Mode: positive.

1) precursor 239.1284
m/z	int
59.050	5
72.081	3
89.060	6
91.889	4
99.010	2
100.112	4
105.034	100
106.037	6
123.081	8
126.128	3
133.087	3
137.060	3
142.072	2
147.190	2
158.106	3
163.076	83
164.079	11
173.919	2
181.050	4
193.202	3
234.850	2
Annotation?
Likely formula C13H18O4 ([M+H]+, ion C13H19O4+). Eluted at 3.8 min.
Candidates for C13H18O4 [M+H]+, with the chance of each: 2-[2-(2-methoxyethoxy)ethoxy]-1-phenylethanone, COCCOCCOCC(=O)c1ccccc1: 0.14; 1-(2-hydroxypropoxy)propan-2-yl benzoate, CC(O)COCC(C)OC(=O)c1ccccc1: 0.09; other: 0.77
Peak assignments: 59.050 = C3H7O+; 89.060 = C4H9O2+; 105.034 = C7H5O+; 123.081 = C8H11O+; 163.076 = C10H11O2+ loss of C3H8O2; 181.050 = C9H9O4+ loss of C4H10

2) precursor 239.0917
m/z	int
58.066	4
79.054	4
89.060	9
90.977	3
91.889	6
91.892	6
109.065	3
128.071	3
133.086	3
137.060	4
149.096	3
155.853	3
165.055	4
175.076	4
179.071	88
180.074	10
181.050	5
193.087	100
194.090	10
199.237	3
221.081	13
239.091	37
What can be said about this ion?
Likely formula C12H14O5 ([M+H]+, ion C12H15O5+). Eluted at 2.9 min.
Candidates for C12H14O5 [M+H]+, with the chance of each: 3-carboxy-4-methyl-5-propylene-2-furanpropanoic acid, CC=Cc1oc(CCC(=O)O)c(C(=O)O)c1C: 0.25; 3,4-dimethyl-5-carboxyethyl-2-furanacrylic acid, Cc1c(C=CC(=O)O)oc(CCC(=O)O)c1C: 0.14; CC1=CC(=O)C(CC(=O)O)(CC(=O)O)C(C)=C1: 0.04; CC1=CC=C(C)C(CC(=O)O)(CC(=O)O)C1=O: 0.03; other: 0.54
Peak assignments: 89.060 = C4H9O2+; 175.076 = C11H11O2+ loss of CH2O2 + H2O; 179.071 = C10H11O3+ loss of C2H4O2; 181.050 = C9H9O4+ loss of C3H6O; 193.087 = C11H13O3+ loss of CH2O2; 221.081 = C12H13O4+ loss of H2O; 239.091 = C12H15O5+ precursor

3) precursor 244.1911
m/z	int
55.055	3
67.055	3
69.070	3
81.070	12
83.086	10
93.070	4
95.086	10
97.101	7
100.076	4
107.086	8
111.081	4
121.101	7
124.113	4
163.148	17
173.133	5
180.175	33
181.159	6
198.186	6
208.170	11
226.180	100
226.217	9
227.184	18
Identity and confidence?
Likely formula C13H25NO3 ([M+H]+, ion C13H26NO3+). Likely class: Fatty Acyls. Eluted at 3.8 min.
Candidates for C13H25NO3 [M+H]+, with the chance of each: 13-amino-13-oxotridecanoic acid, NC(=O)CCCCCCCCCCCC(=O)O (in silico): 0.21; other: 0.79
Peak assignments: 81.070 = C6H9+; 83.086 = C6H11+; 95.086 = C7H11+; 97.101 = C7H13+; 100.076 = C5H10NO+; 107.086 = C8H11+; 121.101 = C9H13+; 163.148 = C12H19+ loss of CH7NO3; 173.133 = C13H17+ loss of H9NO3; 180.175 = C12H22N+ loss of CH2O2 + H2O; 181.159 = C12H21O+ loss of CH5NO2; 198.186 = C12H24NO+ loss of CH2O2; 208.170 = C13H22NO+ loss of 2 H2O; 226.180 = C13H24NO2+ loss of H2O

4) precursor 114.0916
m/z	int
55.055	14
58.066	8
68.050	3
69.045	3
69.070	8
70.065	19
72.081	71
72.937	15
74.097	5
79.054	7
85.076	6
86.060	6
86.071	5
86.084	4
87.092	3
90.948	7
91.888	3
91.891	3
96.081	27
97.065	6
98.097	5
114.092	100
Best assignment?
Composition C6H12NO+; not identified further. Eluted at 3.5 min.
Peak assignments: 55.055 = C4H7+ loss of C2H5NO; 58.066 = C3H8N+ loss of C3H4O; 68.050 = C4H6N+ loss of C2H6O; 69.070 = C5H9+ loss of CH3NO; 70.065 = C4H8N+ loss of C2H4O; 72.081 = C4H10N+ loss of C2H2O; 79.054 = C6H7+ loss of H2O + NH3; 86.060 = C4H8NO+ loss of C2H4; 96.081 = C6H10N+ loss of H2O; 97.065 = C6H9O+ loss of NH3; 114.092 = C6H12NO+ precursor

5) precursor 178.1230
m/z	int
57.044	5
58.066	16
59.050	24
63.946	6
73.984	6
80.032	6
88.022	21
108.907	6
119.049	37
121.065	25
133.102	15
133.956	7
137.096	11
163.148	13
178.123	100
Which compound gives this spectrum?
Composition C11H16NO+; not identified further. Eluted at 3.1 min.
Candidates, with the chance of each: [2-(2-Aminopropoxy)-3-methylphenyl]methanol, Cc1cccc(CO)c1OCC(C)N as [M+H-H2O]+: 0.30; 1-(7-methyl-2,3-dihydro-1-benzofuran-2-yl)ethanamine, Cc1cccc2c1OC(C(C)N)C2 as [M+H]+: 0.05; (2,7-dimethyl-3H-1-benzofuran-2-yl)methanamine, Cc1cccc2c1OC(C)(CN)C2 as [M+H]+: 0.05; other: 0.60
Peak assignments: 58.066 = C3H8N+; 59.050 = C3H7O+; 119.049 = C8H7O+ loss of C3H9N; 121.065 = C8H9O+ loss of C3H7N; 133.102 = C10H13+ loss of CH3NO; 137.096 = C9H13O+ loss of C2H3N; 178.123 = C11H16NO+ precursor

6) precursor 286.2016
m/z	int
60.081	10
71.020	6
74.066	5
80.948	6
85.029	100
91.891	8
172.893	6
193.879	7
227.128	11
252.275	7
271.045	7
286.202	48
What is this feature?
Fragments are those of a acylcarnitine. Mass fits CAR 8:1, C15H27NO4, as [M+H]+. Eluted at 3.1 min.
Peak assignments: 60.081 = C3H10N+; 85.029 = C4H5O2+; 227.128 = C12H19O4+ loss of C3H9N; 286.202 = C15H28NO4+ precursor

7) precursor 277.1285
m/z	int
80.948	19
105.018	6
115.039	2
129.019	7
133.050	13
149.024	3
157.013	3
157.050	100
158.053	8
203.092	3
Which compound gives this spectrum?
[M+H]+ of Triethyl citrate (C12H20O7); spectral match. CCOC(=O)CC(O)(CC(=O)OCC)C(=O)OCC Isomers are not excluded. Belongs to Carboxylic acids and derivatives. Eluted at 3.6 min.
Peak assignments: 105.018 = C3H5O4+; 115.039 = C5H7O3+; 129.019 = C5H5O4+; 133.050 = C5H9O4+; 157.050 = C7H9O4+; 203.092 = C9H15O5+ loss of C3H6O2

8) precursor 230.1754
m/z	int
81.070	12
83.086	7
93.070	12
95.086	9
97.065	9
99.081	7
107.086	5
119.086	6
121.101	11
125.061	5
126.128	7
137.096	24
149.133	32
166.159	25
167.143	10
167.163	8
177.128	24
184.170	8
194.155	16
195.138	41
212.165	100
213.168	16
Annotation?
Composition C12H24NO3+; not identified further. Eluted at 3.5 min.
Peak assignments: 81.070 = C6H9+; 83.086 = C6H11+; 93.070 = C7H9+; 95.086 = C7H11+; 97.065 = C6H9O+; 99.081 = C6H11O+; 107.086 = C8H11+; 119.086 = C9H11+; 121.101 = C9H13+; 125.061 = C7H9O2+; 126.128 = C8H16N+; 137.096 = C9H13O+ loss of C3H11NO2; 149.133 = C11H17+ loss of CH7NO3; 166.159 = C11H20N+ loss of CH2O2 + H2O; 167.143 = C11H19O+ loss of CH5NO2; 177.128 = C12H17O+ loss of 2 H2O + NH3; 184.170 = C11H22NO+ loss of CH2O2; 194.155 = C12H20NO+ loss of 2 H2O; 195.138 = C12H19O2+ loss of H2O + NH3; 212.165 = C12H22NO2+ loss of H2O

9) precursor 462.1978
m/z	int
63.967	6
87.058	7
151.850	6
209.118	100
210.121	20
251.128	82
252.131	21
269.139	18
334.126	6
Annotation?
Likely formula C20H28O11 ([M+NH4]+, ion C20H32NO11+). Eluted at 3.9 min.
Peak assignments: 209.118 = C12H17O3+; 251.128 = C14H19O4+; 269.139 = C14H21O5+

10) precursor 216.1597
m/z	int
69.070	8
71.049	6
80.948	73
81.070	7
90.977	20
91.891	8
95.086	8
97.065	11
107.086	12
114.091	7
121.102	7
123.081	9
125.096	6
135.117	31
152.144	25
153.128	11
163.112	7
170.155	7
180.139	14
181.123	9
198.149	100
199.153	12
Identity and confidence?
Composition C11H22NO3+; not identified further. Eluted at 3.2 min.
Peak assignments: 69.070 = C5H9+; 71.049 = C4H7O+; 81.070 = C6H9+; 95.086 = C7H11+; 97.065 = C6H9O+; 107.086 = C8H11+; 114.091 = C6H12NO+; 121.102 = C9H13+ loss of C2H9NO3; 123.081 = C8H11O+ loss of C3H11NO2; 125.096 = C8H13O+ loss of C3H9NO2; 135.117 = C10H15+ loss of CH7NO3; 152.144 = C10H18N+ loss of CH2O2 + H2O; 153.128 = C10H17O+ loss of CH5NO2; 163.112 = C11H15O+ loss of 2 H2O + NH3; 170.155 = C10H20NO+ loss of CH2O2; 180.139 = C11H18NO+ loss of 2 H2O; 181.123 = C11H17O2+ loss of H2O + NH3; 198.149 = C11H20NO2+ loss of H2O

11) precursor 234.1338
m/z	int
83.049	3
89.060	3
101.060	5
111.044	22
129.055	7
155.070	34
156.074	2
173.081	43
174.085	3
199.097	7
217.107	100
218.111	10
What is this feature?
Composition C10H20NO5+; not identified further. Eluted at 2.7 min.
Peak assignments: 101.060 = C5H9O2+; 111.044 = C6H7O2+; 129.055 = C6H9O3+; 155.070 = C8H11O3+ loss of C2H9NO2; 173.081 = C8H13O4+ loss of C2H7NO; 199.097 = C10H15O4+ loss of H2O + NH3; 217.107 = C10H17O5+ loss of NH3

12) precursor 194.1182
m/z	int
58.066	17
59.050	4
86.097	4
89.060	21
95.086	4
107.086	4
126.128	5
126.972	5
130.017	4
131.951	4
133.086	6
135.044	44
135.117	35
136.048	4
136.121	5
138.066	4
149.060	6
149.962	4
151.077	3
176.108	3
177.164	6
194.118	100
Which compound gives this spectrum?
Composition C11H16NO2+; not identified further. Eluted at 3.0 min.
Candidates, with the chance of each: (3-carboxyphenyl)methyl-trimethylazanium, C[N+](C)(C)Cc1cccc(C(=O)O)c1 as [M]+: 0.22; (4-carboxyphenyl)methyl-trimethylazanium, C[N+](C)(C)Cc1ccc(C(=O)O)cc1 as [M]+: 0.17; 1,3-Benzodioxolylbutanamine, CCC(N)Cc1ccc2c(c1)OCO2 as [M+H]+: 0.11; C[N+](C)(C)CC(=O)c1ccc(O)cc1 as [M]+ (in silico): 0.03; other: 0.47
Peak assignments: 58.066 = C3H8N+; 59.050 = C3H7O+; 86.097 = C5H12N+; 95.086 = C7H11+ loss of C4H5NO2; 107.086 = C8H11+ loss of C3H5NO2; 135.044 = C8H7O2+ loss of C3H9N; 135.117 = C10H15+ loss of CHNO2; 149.060 = C9H9O2+ loss of C2H7N; 176.108 = C11H14NO+ loss of H2O; 194.118 = C11H16NO2+ precursor

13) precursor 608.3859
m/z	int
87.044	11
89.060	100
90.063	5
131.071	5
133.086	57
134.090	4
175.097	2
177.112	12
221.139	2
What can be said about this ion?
Formula C26H54O14, ion [M+NH4]+. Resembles HO-PEG13-OH (OCCOCCOCCOCCOCCOCCOCCOCCOCCOCCOCCOCCOCCO) but not peak for peak; possibly an isomer. Eluted at 2.8 min.
Peak assignments: 87.044 = C4H7O2+; 89.060 = C4H9O2+; 133.086 = C6H13O3+; 177.112 = C8H17O4+; 221.139 = C10H21O5+

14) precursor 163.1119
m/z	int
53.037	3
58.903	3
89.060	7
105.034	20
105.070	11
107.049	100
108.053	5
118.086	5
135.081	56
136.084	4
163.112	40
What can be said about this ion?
Composition C11H15O+; not identified further. Eluted at 3.9 min.
Candidates for C11H16O2 [M+H-H2O]+, with the chance of each: 1-(4-ethoxyphenyl)propan-1-ol, CCOc1ccc(C(O)CC)cc1: 0.18; other: 0.82
Peak assignments: 105.034 = C7H5O+ loss of C4H10; 105.070 = C8H9+ loss of C3H6O; 107.049 = C7H7O+ loss of C4H8; 135.081 = C9H11O+ loss of C2H4; 163.112 = C11H15O+ precursor

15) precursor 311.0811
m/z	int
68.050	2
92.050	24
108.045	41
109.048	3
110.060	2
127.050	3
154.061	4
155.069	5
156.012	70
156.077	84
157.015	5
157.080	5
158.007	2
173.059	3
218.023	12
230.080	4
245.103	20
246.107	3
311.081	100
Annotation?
Putatively Sulfadimethoxine (C12H14N4O4S, [M+H]+): COc1cc(NS(=O)(=O)c2ccc(N)cc2)nc(OC)n1 The spectrum does not separate it from Sulfadoxine (COc1ncnc(NS(=O)(=O)c2ccc(N)cc2)c1OC). Belongs to Benzenoids / Benzene and substituted derivatives. Eluted at 3.4 min.
Peak assignments: 92.050 = C6H6N+; 108.045 = C6H6NO+; 110.060 = C6H8NO+; 127.050 = C5H7N2O2+; 154.061 = C6H8N3O2+; 156.012 = C6H6NO2S+; 156.077 = C6H10N3O2+; 218.023 = C6H8N3O4S+ loss of C6H7N; 245.103 = C12H13N4O2+ loss of H2O2S; 311.081 = C12H15N4O4S+ precursor

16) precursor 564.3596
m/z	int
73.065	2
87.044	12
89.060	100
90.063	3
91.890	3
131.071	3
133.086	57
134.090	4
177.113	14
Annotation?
Level 3: C24H50O13 | [M+NH4]+ | dodecaethylene glycol or isomer | OCCOCCOCCOCCOCCOCCOCCOCCOCCOCCOCCOCCO. (Organic oxygen compounds > Organooxygen compounds). Eluted at 2.7 min.
Peak assignments: 73.065 = C4H9O+; 87.044 = C4H7O2+; 89.060 = C4H9O2+; 131.071 = C6H11O3+; 133.086 = C6H13O3+; 177.113 = C8H17O4+

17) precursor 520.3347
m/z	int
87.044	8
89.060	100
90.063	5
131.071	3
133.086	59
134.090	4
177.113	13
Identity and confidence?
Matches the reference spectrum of undecaethylene glycol. Formula C22H46O12, ion [M+NH4]+, structure OCCOCCOCCOCCOCCOCCOCCOCCOCCOCCOCCO. Stereochemistry is not determined. Class: Organooxygen compounds. Eluted at 2.7 min.
Peak assignments: 87.044 = C4H7O2+; 89.060 = C4H9O2+; 131.071 = C6H11O3+; 133.086 = C6H13O3+; 177.113 = C8H17O4+

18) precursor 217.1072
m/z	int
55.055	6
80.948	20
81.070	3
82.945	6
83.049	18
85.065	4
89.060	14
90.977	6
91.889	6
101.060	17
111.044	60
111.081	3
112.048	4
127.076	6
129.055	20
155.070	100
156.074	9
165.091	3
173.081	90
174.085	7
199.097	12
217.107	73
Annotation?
Composition C10H17O5+; not identified further. Eluted at 2.7 min.
Peak assignments: 55.055 = C4H7+; 83.049 = C5H7O+; 89.060 = C4H9O2+; 101.060 = C5H9O2+; 111.044 = C6H7O2+; 127.076 = C7H11O2+ loss of C3H6O3; 129.055 = C6H9O3+ loss of C4H8O2; 155.070 = C8H11O3+ loss of C2H6O2; 173.081 = C8H13O4+ loss of C2H4O; 199.097 = C10H15O4+ loss of H2O; 217.107 = C10H17O5+ precursor

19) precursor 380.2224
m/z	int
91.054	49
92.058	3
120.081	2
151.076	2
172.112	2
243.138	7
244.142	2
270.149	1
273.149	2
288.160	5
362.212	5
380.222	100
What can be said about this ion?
C24H29NO3, seen as [M+H]+. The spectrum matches donepezil, COc1cc2c(cc1OC)C(=O)C(CC1CCN(Cc3ccccc3)CC1)C2 (MSI level 2). Class: Organoheterocyclic compounds / Piperidines. Eluted at 3.3 min.
Peak assignments: 91.054 = C7H7+ benzyl/tropylium; 120.081 = C8H10N+; 151.076 = C9H11O2+; 172.112 = C12H14N+; 243.138 = C16H19O2+; 270.149 = C17H20NO2+; 273.149 = C17H21O3+; 288.160 = C17H22NO3+ loss of C7H8; 362.212 = C24H28NO2+ loss of H2O; 380.222 = C24H30NO3+ precursor

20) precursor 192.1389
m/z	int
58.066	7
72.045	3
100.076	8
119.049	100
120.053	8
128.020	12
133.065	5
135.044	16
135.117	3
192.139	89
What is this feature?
Composition C12H18NO+; not identified further. Likely class: Benzene and substituted derivatives. Eluted at 3.9 min.
Peak assignments: 58.066 = C3H8N+; 100.076 = C5H10NO+ loss of C7H8; 119.049 = C8H7O+ loss of C4H11N; 133.065 = C9H9O+ loss of C3H9N; 192.139 = C12H18NO+ precursor

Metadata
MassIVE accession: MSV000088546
